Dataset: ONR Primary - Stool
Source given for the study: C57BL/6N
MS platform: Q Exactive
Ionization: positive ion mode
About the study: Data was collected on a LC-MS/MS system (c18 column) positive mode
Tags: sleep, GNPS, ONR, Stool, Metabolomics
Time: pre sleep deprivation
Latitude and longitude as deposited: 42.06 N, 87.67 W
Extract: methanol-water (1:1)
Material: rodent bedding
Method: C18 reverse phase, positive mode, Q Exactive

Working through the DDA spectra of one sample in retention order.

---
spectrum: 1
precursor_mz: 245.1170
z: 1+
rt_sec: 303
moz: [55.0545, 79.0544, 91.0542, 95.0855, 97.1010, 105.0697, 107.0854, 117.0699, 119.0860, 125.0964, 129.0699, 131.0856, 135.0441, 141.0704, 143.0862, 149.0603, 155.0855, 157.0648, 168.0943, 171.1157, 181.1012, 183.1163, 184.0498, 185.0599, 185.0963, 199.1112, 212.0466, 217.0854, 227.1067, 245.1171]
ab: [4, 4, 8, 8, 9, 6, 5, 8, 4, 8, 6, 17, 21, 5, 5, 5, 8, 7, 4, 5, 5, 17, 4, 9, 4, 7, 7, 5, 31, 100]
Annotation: The ion is C15H17O3+. Confidence 1.00.
Peaks:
  m/z 245.1171 C15H17O3+ precursor
  m/z 227.1067 C15H15O2+
  m/z 217.0854 C13H13O3+
  m/z 199.1112 C14H15O+
  m/z 185.0963 C13H13O+
  m/z 185.0599 C12H9O2+
  m/z 183.1163 C14H15+
  m/z 181.1012 C14H13+
  m/z 157.0648 C11H9O+
  m/z 155.0855 C12H11+
  m/z 149.0603 C9H9O2+
  m/z 143.0862 C11H11+
  m/z 141.0704 C11H9+
  m/z 135.0441 C8H7O2+
  m/z 131.0856 C10H11+
  m/z 129.0699 C10H9+
  m/z 125.0964 C8H13O+
  m/z 119.0860 C9H11+
  m/z 117.0699 C9H9+
  m/z 107.0854 C8H11+
  m/z 105.0697 C8H9+
  m/z 97.1010 C7H13+
  m/z 95.0855 C7H11+
  m/z 91.0542 C7H7+
  m/z 79.0544 C6H7+
  m/z 55.0545 C4H7+

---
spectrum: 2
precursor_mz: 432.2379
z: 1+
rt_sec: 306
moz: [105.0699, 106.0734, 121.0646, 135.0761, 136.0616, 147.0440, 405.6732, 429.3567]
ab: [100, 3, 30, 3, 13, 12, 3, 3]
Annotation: C24H34NO6+; most likely C24H30O6 as [M+NH4]+. No structure assigned. Confidence 0.95.
Peaks:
  m/z 147.0440 C9H7O2+
  m/z 121.0646 C8H9O+
  m/z 105.0699 C8H9+

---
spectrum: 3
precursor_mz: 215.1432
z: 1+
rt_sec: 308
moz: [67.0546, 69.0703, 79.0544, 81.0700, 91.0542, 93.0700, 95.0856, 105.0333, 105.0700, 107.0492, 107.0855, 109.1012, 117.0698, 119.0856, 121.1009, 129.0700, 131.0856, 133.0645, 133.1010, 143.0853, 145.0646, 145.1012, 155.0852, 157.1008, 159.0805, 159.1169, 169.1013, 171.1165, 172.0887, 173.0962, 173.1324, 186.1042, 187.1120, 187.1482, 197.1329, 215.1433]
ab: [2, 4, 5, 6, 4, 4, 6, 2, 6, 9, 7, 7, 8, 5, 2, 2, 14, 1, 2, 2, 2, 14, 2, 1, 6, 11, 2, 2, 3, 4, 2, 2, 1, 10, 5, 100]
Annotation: The ion is C15H19O+. Confidence 1.00.
Peaks:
  m/z 215.1433 C15H19O+ precursor
  m/z 197.1329 C15H17+
  m/z 187.1482 C14H19+
  m/z 187.1120 C13H15O+
  m/z 186.1042 C13H14O+•
  m/z 173.1324 C13H17+
  m/z 173.0962 C12H13O+
  m/z 172.0887 C12H12O+•
  m/z 171.1165 C13H15+
  m/z 169.1013 C13H13+
  m/z 159.1169 C12H15+
  m/z 159.0805 C11H11O+
  m/z 157.1008 C12H13+
  m/z 155.0852 C12H11+
  m/z 145.1012 C11H13+
  m/z 145.0646 C10H9O+
  m/z 143.0853 C11H11+
  m/z 133.1010 C10H13+
  m/z 133.0645 C9H9O+
  m/z 131.0856 C10H11+
  m/z 129.0700 C10H9+
  m/z 121.1009 C9H13+
  m/z 119.0856 C9H11+
  m/z 117.0698 C9H9+
  m/z 109.1012 C8H13+
  m/z 107.0855 C8H11+
  m/z 107.0492 C7H7O+
  m/z 105.0700 C8H9+
  m/z 105.0333 C7H5O+
  m/z 95.0856 C7H11+
  m/z 93.0700 C7H9+
  m/z 91.0542 C7H7+
  m/z 81.0700 C6H9+
  m/z 79.0544 C6H7+
  m/z 69.0703 C5H9+
  m/z 67.0546 C5H7+

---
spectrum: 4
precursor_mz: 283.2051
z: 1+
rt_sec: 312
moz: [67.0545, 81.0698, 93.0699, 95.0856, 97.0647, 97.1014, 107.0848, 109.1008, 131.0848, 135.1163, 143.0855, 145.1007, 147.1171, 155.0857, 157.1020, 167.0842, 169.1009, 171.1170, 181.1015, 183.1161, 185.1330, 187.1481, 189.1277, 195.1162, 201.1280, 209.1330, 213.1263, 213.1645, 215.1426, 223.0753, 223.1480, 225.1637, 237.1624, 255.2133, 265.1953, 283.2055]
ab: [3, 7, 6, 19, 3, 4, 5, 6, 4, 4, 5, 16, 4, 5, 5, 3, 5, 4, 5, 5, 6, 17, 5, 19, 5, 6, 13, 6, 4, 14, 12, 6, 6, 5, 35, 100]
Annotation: The ion is C20H27O+. Confidence 1.00.
Peaks:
  m/z 283.2055 C20H27O+ precursor
  m/z 265.1953 C20H25+
  m/z 225.1637 C17H21+
  m/z 223.1480 C17H19+
  m/z 215.1426 C15H19O+
  m/z 213.1645 C16H21+
  m/z 209.1330 C16H17+
  m/z 201.1280 C14H17O+
  m/z 195.1162 C15H15+
  m/z 189.1277 C13H17O+
  m/z 187.1481 C14H19+
  m/z 185.1330 C14H17+
  m/z 183.1161 C14H15+
  m/z 181.1015 C14H13+
  m/z 171.1170 C13H15+
  m/z 169.1009 C13H13+
  m/z 157.1020 C12H13+
  m/z 155.0857 C12H11+
  m/z 147.1171 C11H15+
  m/z 145.1007 C11H13+
  m/z 143.0855 C11H11+
  m/z 135.1163 C10H15+
  m/z 131.0848 C10H11+
  m/z 109.1008 C8H13+
  m/z 107.0848 C8H11+
  m/z 97.1014 C7H13+
  m/z 97.0647 C6H9O+
  m/z 95.0856 C7H11+
  m/z 93.0699 C7H9+
  m/z 81.0698 C6H9+
  m/z 67.0545 C5H7+

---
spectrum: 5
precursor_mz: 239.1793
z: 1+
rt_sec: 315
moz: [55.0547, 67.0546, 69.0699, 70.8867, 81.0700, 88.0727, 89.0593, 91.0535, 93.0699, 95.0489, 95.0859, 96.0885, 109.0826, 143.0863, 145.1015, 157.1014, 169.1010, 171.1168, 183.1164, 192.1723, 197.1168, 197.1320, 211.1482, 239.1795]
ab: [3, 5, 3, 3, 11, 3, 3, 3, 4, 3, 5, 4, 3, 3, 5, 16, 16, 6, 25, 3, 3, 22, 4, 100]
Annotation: The ion is C18H23+. Confidence 1.00.
Peaks:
  m/z 239.1795 C18H23+ precursor
  m/z 211.1482 C16H19+
  m/z 197.1320 C15H17+
  m/z 183.1164 C14H15+
  m/z 171.1168 C13H15+
  m/z 169.1010 C13H13+
  m/z 157.1014 C12H13+
  m/z 145.1015 C11H13+
  m/z 143.0863 C11H11+
  m/z 95.0859 C7H11+
  m/z 93.0699 C7H9+
  m/z 91.0535 C7H7+
  m/z 81.0700 C6H9+
  m/z 69.0699 C5H9+
  m/z 67.0546 C5H7+
  m/z 55.0547 C4H7+
Structure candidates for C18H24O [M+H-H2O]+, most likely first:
  0.08 CC12CCCC1c1ccc3c(c1CC2)CCC(O)C3
  0.08 CC12CCc3c(ccc4c3CCCC4)C1CCC2O
  0.84 not listed

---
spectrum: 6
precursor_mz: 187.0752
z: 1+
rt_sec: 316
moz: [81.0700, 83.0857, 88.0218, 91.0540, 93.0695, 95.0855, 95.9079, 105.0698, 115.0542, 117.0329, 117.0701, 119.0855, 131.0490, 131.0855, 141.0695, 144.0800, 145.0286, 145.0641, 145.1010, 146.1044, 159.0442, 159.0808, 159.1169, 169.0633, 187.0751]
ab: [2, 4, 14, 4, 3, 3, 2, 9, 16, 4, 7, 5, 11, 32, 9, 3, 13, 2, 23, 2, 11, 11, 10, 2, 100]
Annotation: The ion is C12H11O2+. Confidence 0.97.
Peaks:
  m/z 187.0751 C12H11O2+ precursor
  m/z 159.0808 C11H11O+
  m/z 159.0442 C10H7O2+
  m/z 145.0641 C10H9O+
  m/z 145.0286 C9H5O2+
  m/z 141.0695 C11H9+
  m/z 131.0855 C10H11+
  m/z 131.0490 C9H7O+
  m/z 117.0701 C9H9+
  m/z 117.0329 C8H5O+
  m/z 115.0542 C9H7+
  m/z 105.0698 C8H9+
  m/z 91.0540 C7H7+

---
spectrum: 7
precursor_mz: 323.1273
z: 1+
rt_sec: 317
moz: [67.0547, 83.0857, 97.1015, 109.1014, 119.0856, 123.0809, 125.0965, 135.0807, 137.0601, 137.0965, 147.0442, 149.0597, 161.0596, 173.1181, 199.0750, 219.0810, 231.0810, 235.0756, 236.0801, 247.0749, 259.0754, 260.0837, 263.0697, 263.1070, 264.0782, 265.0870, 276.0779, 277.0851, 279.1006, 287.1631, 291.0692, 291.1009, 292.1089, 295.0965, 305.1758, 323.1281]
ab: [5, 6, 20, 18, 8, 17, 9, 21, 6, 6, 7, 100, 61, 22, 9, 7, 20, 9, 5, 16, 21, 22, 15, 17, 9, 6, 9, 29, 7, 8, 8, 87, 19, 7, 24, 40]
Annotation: The ion is C20H19O4+. Confidence 0.99.
Peaks:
  m/z 323.1281 C20H19O4+ precursor
  m/z 295.0965 C18H15O4+
  m/z 292.1089 C19H16O3+•
  m/z 291.1009 C19H15O3+
  m/z 279.1006 C18H15O3+
  m/z 277.0851 C18H13O3+
  m/z 263.1070 C18H15O2+
  m/z 263.0697 C17H11O3+
  m/z 260.0837 C18H12O2+•
  m/z 259.0754 C18H11O2+
  m/z 247.0749 C17H11O2+
  m/z 235.0756 C16H11O2+
  m/z 231.0810 C17H11O+
  m/z 219.0810 C16H11O+
  m/z 199.0750 C13H11O2+
  m/z 161.0596 C10H9O2+
  m/z 149.0597 C9H9O2+
  m/z 147.0442 C9H7O2+
  m/z 137.0965 C9H13O+
  m/z 137.0601 C8H9O2+
  m/z 135.0807 C9H11O+
  m/z 125.0965 C8H13O+
  m/z 123.0809 C8H11O+
  m/z 119.0856 C9H11+
  m/z 109.1014 C8H13+
  m/z 83.0857 C6H11+
  m/z 67.0547 C5H7+

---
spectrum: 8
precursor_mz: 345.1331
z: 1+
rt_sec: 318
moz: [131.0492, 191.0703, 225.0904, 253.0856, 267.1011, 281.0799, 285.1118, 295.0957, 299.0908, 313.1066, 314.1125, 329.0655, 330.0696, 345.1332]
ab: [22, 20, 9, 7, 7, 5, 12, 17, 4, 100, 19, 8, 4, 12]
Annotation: The ion is C19H21O6+. Confidence 0.99.
Peaks:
  m/z 345.1332 C19H21O6+ precursor
  m/z 313.1066 C18H17O5+
  m/z 299.0908 C17H15O5+
  m/z 295.0957 C18H15O4+
  m/z 285.1118 C17H17O4+
  m/z 281.0799 C17H13O4+
  m/z 267.1011 C17H15O3+
  m/z 253.0856 C16H13O3+
  m/z 225.0904 C15H13O2+
  m/z 191.0703 C11H11O3+
  m/z 131.0492 C9H7O+

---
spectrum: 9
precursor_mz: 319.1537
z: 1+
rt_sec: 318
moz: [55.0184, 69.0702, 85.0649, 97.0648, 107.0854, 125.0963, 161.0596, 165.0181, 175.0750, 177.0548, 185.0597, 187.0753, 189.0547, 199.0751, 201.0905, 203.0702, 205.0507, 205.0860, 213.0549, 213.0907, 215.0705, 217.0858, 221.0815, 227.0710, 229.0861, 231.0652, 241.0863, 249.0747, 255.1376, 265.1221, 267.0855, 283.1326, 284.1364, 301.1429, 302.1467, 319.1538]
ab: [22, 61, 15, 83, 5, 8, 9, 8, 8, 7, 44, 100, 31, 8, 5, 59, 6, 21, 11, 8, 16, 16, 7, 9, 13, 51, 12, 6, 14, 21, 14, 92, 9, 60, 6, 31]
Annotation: C18H23O5+; most likely C18H22O5 as [M+H]+. No structure assigned. Confidence 0.93.
Peaks:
  m/z 319.1538 C18H23O5+ precursor
  m/z 301.1429 C18H21O4+
  m/z 283.1326 C18H19O3+
  m/z 265.1221 C18H17O2+
  m/z 255.1376 C17H19O2+
  m/z 241.0863 C15H13O3+
  m/z 231.0652 C13H11O4+
  m/z 229.0861 C14H13O3+
  m/z 221.0815 C12H13O4+
  m/z 217.0858 C13H13O3+
  m/z 215.0705 C13H11O3+
  m/z 213.0907 C14H13O2+
  m/z 205.0860 C12H13O3+
  m/z 203.0702 C12H11O3+
  m/z 201.0905 C13H13O2+
  m/z 199.0751 C13H11O2+
  m/z 189.0547 C11H9O3+
  m/z 187.0753 C12H11O2+
  m/z 185.0597 C12H9O2+
  m/z 177.0548 C10H9O3+
  m/z 175.0750 C11H11O2+
  m/z 165.0181 C8H5O4+
  m/z 161.0596 C10H9O2+
  m/z 125.0963 C8H13O+
  m/z 107.0854 C8H11+
  m/z 97.0648 C6H9O+
  m/z 85.0649 C5H9O+
  m/z 69.0702 C5H9+
  m/z 55.0184 C3H3O+
Structure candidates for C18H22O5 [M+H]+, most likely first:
  0.23 Zearalenone, CC1CCCC(=O)CCCC=Cc2cc(O)cc(O)c2C(=O)O1
  0.22 CC1CCCC(=O)CCCC=Cc2c(O)cc(O)cc2C(=O)O1
  0.03 CC1CCCC(=O)CCCC=Cc2cc(O)c(O)cc2C(=O)O1
  0.52 not listed

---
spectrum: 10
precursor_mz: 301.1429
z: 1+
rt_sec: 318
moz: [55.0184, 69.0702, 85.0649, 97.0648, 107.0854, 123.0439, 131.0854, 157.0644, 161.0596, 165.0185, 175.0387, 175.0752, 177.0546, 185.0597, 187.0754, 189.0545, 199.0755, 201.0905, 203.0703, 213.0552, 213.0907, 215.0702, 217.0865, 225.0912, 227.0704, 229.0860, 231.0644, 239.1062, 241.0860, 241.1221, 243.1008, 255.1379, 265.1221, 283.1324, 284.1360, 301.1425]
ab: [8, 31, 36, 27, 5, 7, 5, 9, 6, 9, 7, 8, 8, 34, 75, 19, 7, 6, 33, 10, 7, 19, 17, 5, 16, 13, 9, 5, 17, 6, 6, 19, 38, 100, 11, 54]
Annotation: The ion is C18H21O4+. Confidence 1.00. Possibly an in-source product of 9.
Peaks:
  m/z 301.1425 C18H21O4+ precursor
  m/z 283.1324 C18H19O3+
  m/z 265.1221 C18H17O2+
  m/z 255.1379 C17H19O2+
  m/z 243.1008 C15H15O3+
  m/z 241.1221 C16H17O2+
  m/z 241.0860 C15H13O3+
  m/z 239.1062 C16H15O2+
  m/z 231.0644 C13H11O4+
  m/z 229.0860 C14H13O3+
  m/z 227.0704 C14H11O3+
  m/z 225.0912 C15H13O2+
  m/z 217.0865 C13H13O3+
  m/z 215.0702 C13H11O3+
  m/z 213.0907 C14H13O2+
  m/z 213.0552 C13H9O3+
  m/z 203.0703 C12H11O3+
  m/z 201.0905 C13H13O2+
  m/z 199.0755 C13H11O2+
  m/z 189.0545 C11H9O3+
  m/z 187.0754 C12H11O2+
  m/z 185.0597 C12H9O2+
  m/z 177.0546 C10H9O3+
  m/z 175.0752 C11H11O2+
  m/z 175.0387 C10H7O3+
  m/z 165.0185 C8H5O4+
  m/z 161.0596 C10H9O2+
  m/z 157.0644 C11H9O+
  m/z 131.0854 C10H11+
  m/z 123.0439 C7H7O2+
  m/z 107.0854 C8H11+
  m/z 97.0648 C6H9O+
  m/z 85.0649 C5H9O+
  m/z 69.0702 C5H9+
  m/z 55.0184 C3H3O+

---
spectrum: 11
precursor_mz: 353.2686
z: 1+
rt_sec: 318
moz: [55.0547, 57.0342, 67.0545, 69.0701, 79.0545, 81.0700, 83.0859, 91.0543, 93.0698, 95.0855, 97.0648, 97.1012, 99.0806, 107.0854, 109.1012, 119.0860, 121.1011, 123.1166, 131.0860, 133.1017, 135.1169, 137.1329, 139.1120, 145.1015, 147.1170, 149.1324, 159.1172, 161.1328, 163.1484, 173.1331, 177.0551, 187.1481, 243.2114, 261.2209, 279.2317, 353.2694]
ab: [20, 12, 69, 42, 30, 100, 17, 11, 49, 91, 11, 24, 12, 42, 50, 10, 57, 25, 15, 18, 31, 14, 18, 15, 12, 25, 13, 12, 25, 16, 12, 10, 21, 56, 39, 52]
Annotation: [M+H]+ of MG 18:3, C21H36O4. Confidence 0.93.
Peaks:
  m/z 353.2694 C21H37O4+ precursor
  m/z 279.2317 C18H31O2+
  m/z 261.2209 C18H29O+
  m/z 243.2114 C18H27+
  m/z 187.1481 C14H19+
  m/z 173.1331 C13H17+
  m/z 163.1484 C12H19+
  m/z 161.1328 C12H17+
  m/z 159.1172 C12H15+
  m/z 149.1324 C11H17+
  m/z 147.1170 C11H15+
  m/z 145.1015 C11H13+
  m/z 139.1120 C9H15O+
  m/z 137.1329 C10H17+
  m/z 135.1169 C10H15+
  m/z 133.1017 C10H13+
  m/z 131.0860 C10H11+
  m/z 123.1166 C9H15+
  m/z 121.1011 C9H13+
  m/z 119.0860 C9H11+
  m/z 109.1012 C8H13+
  m/z 107.0854 C8H11+
  m/z 99.0806 C6H11O+
  m/z 97.1012 C7H13+
  m/z 97.0648 C6H9O+
  m/z 95.0855 C7H11+
  m/z 93.0698 C7H9+
  m/z 91.0543 C7H7+
  m/z 83.0859 C6H11+
  m/z 81.0700 C6H9+
  m/z 79.0545 C6H7+
  m/z 69.0701 C5H9+
  m/z 67.0545 C5H7+
  m/z 57.0342 C3H5O+
  m/z 55.0547 C4H7+

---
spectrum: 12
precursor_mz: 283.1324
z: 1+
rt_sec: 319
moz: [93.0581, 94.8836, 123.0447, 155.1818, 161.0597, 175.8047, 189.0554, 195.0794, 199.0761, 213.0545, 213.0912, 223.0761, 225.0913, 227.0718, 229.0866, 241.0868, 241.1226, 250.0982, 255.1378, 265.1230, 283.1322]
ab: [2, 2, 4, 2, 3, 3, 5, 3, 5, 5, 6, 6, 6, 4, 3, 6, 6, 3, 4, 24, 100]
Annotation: The ion is C18H19O3+. Confidence 0.97.
Peaks:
  m/z 283.1322 C18H19O3+ precursor
  m/z 265.1230 C18H17O2+
  m/z 255.1378 C17H19O2+
  m/z 250.0982 C17H14O2+•
  m/z 241.1226 C16H17O2+
  m/z 241.0868 C15H13O3+
  m/z 229.0866 C14H13O3+
  m/z 225.0913 C15H13O2+
  m/z 223.0761 C15H11O2+
  m/z 213.0912 C14H13O2+
  m/z 213.0545 C13H9O3+
  m/z 199.0761 C13H11O2+
  m/z 195.0794 C14H11O+
  m/z 189.0554 C11H9O3+
  m/z 161.0597 C10H9O2+
  m/z 123.0447 C7H7O2+
Structure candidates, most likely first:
  0.37 CC1CCC23c4c5ccc(O)c4OC2C(=O)CCC3(O)C1C5 as [M+H-H2O]+
  0.22 CC12C=CC(=O)C3Oc4c(O)ccc5c4C31CCCC2C5 as [M+H]+
  0.08 CC1CCC2Cc3ccc(O)c4c3C13C(O4)C(=O)CCC23O as [M+H-H2O]+
  0.08 CC1CC2CC34c5c2ccc(O)c5OC3C(=O)C=CC14C as [M+H]+
  0.25 not listed
